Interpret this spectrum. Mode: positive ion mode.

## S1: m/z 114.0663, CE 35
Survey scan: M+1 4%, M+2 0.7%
44.0495 125 C2H6N+ (C2H2N2O lost)
62.0238 6
71.0291 13
86.0714 68 C3H8N3+ (CO lost)
91.0012 6
94.0451 12
114.0663 999 C4H8N3O+ precursor
Result: Ion C4H8N3O+, likely [M+H]+ of C4H7N3O; structure open. (p = 0.99). Retention time: 14.1 min.
Structure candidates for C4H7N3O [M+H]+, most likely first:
  Creatinine, CN1CC(=O)NC1=N, p=30%
  Cc1[nH]c(N)nc1O (in silico), p=7%
  4-methyl-5,6-dihydro-1,2,4-triazin-3-one, CN1CCN=NC1=O, p=4%
  other, p=59%

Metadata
Acquired on: Thermo Orbitrap Exploris 480
Run type: pooled QC
Run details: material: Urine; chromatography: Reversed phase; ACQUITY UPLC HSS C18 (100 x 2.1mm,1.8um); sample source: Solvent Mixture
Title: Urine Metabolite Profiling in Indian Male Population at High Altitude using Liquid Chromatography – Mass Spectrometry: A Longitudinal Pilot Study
